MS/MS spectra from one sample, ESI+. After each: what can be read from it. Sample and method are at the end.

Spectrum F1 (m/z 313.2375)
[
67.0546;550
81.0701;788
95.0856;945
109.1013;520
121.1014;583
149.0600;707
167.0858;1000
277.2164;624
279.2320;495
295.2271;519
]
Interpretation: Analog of FA 18:3;O; mass difference +18.0106, +H2O. (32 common, 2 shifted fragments) That gives C18H33O4+. The scaffold is a hypothesis. Retention 4.4 min.
Assigned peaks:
  67.0546 = C5H7+
  81.0701 = C6H9+
  95.0856 = C7H11+
  109.1013 = C8H13+
  121.1014 = C9H13+
  277.2164 = C18H29O2+ loss of 2 H2O
  295.2271 = C18H31O3+ loss of H2O

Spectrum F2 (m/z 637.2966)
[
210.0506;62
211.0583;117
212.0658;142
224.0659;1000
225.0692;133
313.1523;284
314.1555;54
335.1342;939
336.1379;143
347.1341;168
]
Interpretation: Unassigned. Retention 4.5 min.

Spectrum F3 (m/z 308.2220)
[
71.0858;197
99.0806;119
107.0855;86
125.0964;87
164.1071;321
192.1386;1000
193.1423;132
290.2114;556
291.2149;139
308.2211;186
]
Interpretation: Composition C18H30NO3+; not identified further. (p = 0.99). Retention 5.2 min.
Assigned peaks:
  71.0858 = C5H11+
  99.0806 = C6H11O+
  107.0855 = C8H11+
  125.0964 = C8H13O+
  164.1071 = C10H14NO+
  192.1386 = C12H18NO+
  290.2114 = C18H28NO2+ loss of H2O
  308.2211 = precursor

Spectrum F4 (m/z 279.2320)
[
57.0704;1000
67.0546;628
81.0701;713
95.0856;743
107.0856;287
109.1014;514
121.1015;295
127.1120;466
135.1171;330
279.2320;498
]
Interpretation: Composition C18H31O2+; not identified further. (p = 1.00). Retention 4.5 min.
Assigned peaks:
  57.0704 = C4H9+
  67.0546 = C5H7+
  81.0701 = C6H9+
  95.0856 = C7H11+
  107.0856 = C8H11+
  109.1014 = C8H13+
  121.1015 = C9H13+
  127.1120 = C8H15O+
  135.1171 = C10H15+
  279.2320 = precursor

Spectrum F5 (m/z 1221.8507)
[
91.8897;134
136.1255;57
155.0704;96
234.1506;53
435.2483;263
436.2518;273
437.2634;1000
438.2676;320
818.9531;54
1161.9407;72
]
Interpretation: No annotation. Retention 5.0 min.

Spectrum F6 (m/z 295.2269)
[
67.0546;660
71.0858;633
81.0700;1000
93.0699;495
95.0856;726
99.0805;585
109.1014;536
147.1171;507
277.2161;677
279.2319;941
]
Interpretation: Composition C18H31O3+; not identified further. (p = 1.00). Retention 4.9 min.
Assigned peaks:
  67.0546 = C5H7+
  71.0858 = C5H11+
  81.0700 = C6H9+
  93.0699 = C7H9+
  95.0856 = C7H11+
  99.0805 = C6H11O+
  109.1014 = C8H13+
  147.1171 = C11H15+
  277.2161 = C18H29O2+ loss of H2O

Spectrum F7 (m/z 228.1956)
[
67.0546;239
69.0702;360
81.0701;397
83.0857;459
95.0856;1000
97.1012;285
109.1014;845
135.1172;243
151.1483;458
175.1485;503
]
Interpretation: Composition C13H26NO2+; not identified further. (p = 1.00). Retention 4.9 min.
Assigned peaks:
  67.0546 = C5H7+
  69.0702 = C5H9+
  81.0701 = C6H9+
  83.0857 = C6H11+
  95.0856 = C7H11+
  97.1012 = C7H13+
  109.1014 = C8H13+
  135.1172 = C10H15+ loss of C3H11NO2
  151.1483 = C11H19+ loss of C2H7NO2
  175.1485 = C13H19+ loss of 2 H2O + NH3

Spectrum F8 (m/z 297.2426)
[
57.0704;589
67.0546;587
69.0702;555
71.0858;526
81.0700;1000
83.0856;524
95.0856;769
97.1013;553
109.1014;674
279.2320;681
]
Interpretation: Composition C18H33O3+; not identified further. (p = 1.00). Retention 5.1 min.
Assigned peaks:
  57.0704 = C4H9+
  67.0546 = C5H7+
  69.0702 = C5H9+
  71.0858 = C5H11+
  81.0700 = C6H9+
  83.0856 = C6H11+
  95.0856 = C7H11+
  97.1013 = C7H13+
  109.1014 = C8H13+
  279.2320 = C18H31O2+ loss of H2O

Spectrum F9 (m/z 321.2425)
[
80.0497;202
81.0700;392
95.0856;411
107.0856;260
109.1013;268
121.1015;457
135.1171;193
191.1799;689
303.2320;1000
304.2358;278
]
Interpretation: C20H33O3+; most likely C20H32O3 as [M+H]+. No structure assigned. (p = 0.82). Retention 4.6 min.
Assigned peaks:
  81.0700 = C6H9+
  95.0856 = C7H11+
  107.0856 = C8H11+
  109.1013 = C8H13+
  121.1015 = C9H13+
  135.1171 = C10H15+
  191.1799 = C14H23+
  303.2320 = C20H31O2+ loss of H2O

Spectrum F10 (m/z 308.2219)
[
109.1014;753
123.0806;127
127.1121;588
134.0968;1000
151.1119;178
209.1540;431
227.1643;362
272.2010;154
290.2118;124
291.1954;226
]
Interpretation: Composition C18H30NO3+; not identified further. (p = 0.99). Retention 4.6 min.
Assigned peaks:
  109.1014 = C8H13+
  123.0806 = C8H11O+
  127.1121 = C8H15O+
  134.0968 = C9H12N+
  151.1119 = C10H15O+
  209.1540 = C13H21O2+ loss of C5H9NO
  227.1643 = C13H23O3+ loss of C5H7N
  272.2010 = C18H26NO+ loss of 2 H2O
  290.2118 = C18H28NO2+ loss of H2O
  291.1954 = C18H27O3+ loss of NH3

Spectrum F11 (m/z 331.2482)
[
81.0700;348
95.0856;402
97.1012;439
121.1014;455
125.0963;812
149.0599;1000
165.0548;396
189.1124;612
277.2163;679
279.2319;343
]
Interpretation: C18H35O5+; most likely C18H34O5 as [M+H]+. No structure assigned. (p = 0.97). Retention 4.4 min.
Assigned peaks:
  81.0700 = C6H9+
  95.0856 = C7H11+
  97.1012 = C7H13+
  121.1014 = C9H13+
  125.0963 = C8H13O+
  149.0599 = C9H9O2+
  189.1124 = C9H17O4+
  277.2163 = C18H29O2+ loss of 3 H2O

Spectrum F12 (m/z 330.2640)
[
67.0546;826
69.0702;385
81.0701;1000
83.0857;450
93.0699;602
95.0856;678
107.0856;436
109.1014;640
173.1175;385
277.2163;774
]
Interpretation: C18H36NO4+; most likely C18H32O4 as [M+NH4]+. No structure assigned. (p = 0.98). Retention 4.9 min.
Assigned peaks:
  67.0546 = C5H7+
  69.0702 = C5H9+
  81.0701 = C6H9+
  83.0857 = C6H11+
  93.0699 = C7H9+
  95.0856 = C7H11+
  107.0856 = C8H11+
  109.1014 = C8H13+
  173.1175 = C9H17O3+
  277.2163 = C18H29O2+ loss of 2 H2O + NH3

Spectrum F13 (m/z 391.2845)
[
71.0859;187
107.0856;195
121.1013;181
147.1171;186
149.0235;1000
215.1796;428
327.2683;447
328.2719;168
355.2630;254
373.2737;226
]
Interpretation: Composition C24H39O4+; not identified further. (p = 1.00). Retention 4.4 min.
Assigned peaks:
  71.0859 = C5H11+
  107.0856 = C8H11+
  121.1013 = C9H13+
  147.1171 = C11H15+
  149.0235 = C8H5O3+
  215.1796 = C16H23+
  327.2683 = C23H35O+ loss of CH2O2 + H2O
  355.2630 = C24H35O2+ loss of 2 H2O
  373.2737 = C24H37O3+ loss of H2O

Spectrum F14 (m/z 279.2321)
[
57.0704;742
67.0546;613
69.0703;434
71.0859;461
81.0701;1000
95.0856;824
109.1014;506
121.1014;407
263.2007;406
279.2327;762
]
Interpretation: Composition C18H31O2+; not identified further. Possibly formed in the source. (p = 1.00). Retention 4.9 min.
Assigned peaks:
  57.0704 = C4H9+
  67.0546 = C5H7+
  69.0703 = C5H9+
  71.0859 = C5H11+
  81.0701 = C6H9+
  95.0856 = C7H11+
  109.1014 = C8H13+
  121.1014 = C9H13+
  263.2007 = C17H27O2+ loss of CH4
  279.2327 = precursor

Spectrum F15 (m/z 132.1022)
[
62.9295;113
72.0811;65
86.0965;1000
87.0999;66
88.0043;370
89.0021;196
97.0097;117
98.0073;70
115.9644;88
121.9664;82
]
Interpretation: C6H14NO2+; most likely C6H13NO2 as [M+H]+. No structure assigned. Likely class: Carboxylic acids and derivatives. (p = 0.97). Retention 5.2 min.
Assigned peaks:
  72.0811 = C4H10N+ loss of C2H4O2
  86.0965 = C5H12N+ loss of CH2O2
Possible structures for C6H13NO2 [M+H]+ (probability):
  Leucine, CC(C)CC(N)C(=O)O: 13%
  Isoleucine, CCC(C)C(N)C(=O)O: 6%
  Norleucine, CCCCC(N)C(=O)O: 4%
  other: 77%

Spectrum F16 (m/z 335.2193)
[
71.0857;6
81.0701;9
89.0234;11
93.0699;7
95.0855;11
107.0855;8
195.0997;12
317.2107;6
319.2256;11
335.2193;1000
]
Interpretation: C18H32NaO4+; most likely C18H32O4 as [M+Na]+. No structure assigned. (p = 0.94). Retention 4.9 min.
Assigned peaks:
  71.0857 = C5H11+
  81.0701 = C6H9+
  89.0234 = C3H5O3+
  93.0699 = C7H9+
  95.0855 = C7H11+
  107.0855 = C8H11+
  195.0997 = C9H16NaO3+
  335.2193 = precursor

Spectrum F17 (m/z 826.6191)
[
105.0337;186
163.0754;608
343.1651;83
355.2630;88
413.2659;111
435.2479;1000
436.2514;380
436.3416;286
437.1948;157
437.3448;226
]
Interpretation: Not annotated. Retention 4.7 min.

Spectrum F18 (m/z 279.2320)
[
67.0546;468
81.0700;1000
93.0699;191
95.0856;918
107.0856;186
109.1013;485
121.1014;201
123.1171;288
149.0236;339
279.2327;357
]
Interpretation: Composition C18H31O2+; not identified further. (p = 1.00). Retention 5.3 min.
Assigned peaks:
  67.0546 = C5H7+
  81.0700 = C6H9+
  93.0699 = C7H9+
  95.0856 = C7H11+
  107.0856 = C8H11+
  109.1013 = C8H13+
  121.1014 = C9H13+
  123.1171 = C9H15+
  279.2327 = precursor

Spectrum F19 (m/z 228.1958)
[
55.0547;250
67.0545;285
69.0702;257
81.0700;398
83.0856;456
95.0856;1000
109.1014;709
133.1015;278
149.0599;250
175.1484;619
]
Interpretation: Composition C13H26NO2+; not identified further. (p = 1.00). Retention 4.4 min.
Assigned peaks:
  55.0547 = C4H7+
  67.0545 = C5H7+
  69.0702 = C5H9+
  81.0700 = C6H9+
  83.0856 = C6H11+
  95.0856 = C7H11+
  109.1014 = C8H13+
  133.1015 = C10H13+ loss of C3H13NO2
  175.1484 = C13H19+ loss of 2 H2O + NH3

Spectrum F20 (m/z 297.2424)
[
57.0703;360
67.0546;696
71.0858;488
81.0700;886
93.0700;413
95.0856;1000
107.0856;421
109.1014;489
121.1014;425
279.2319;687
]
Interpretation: Composition C18H33O3+; not identified further. (p = 1.00). Retention 4.8 min.
Assigned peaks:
  57.0703 = C4H9+
  67.0546 = C5H7+
  71.0858 = C5H11+
  81.0700 = C6H9+
  93.0700 = C7H9+
  95.0856 = C7H11+
  107.0856 = C8H11+
  109.1014 = C8H13+
  121.1014 = C9H13+
  279.2319 = C18H31O2+ loss of H2O

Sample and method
Organism: Homo sapiens
MS platform: Q Exactive
Study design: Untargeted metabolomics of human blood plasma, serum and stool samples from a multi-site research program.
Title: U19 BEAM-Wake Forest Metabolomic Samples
Tags: Serum, Plasma, Fecal
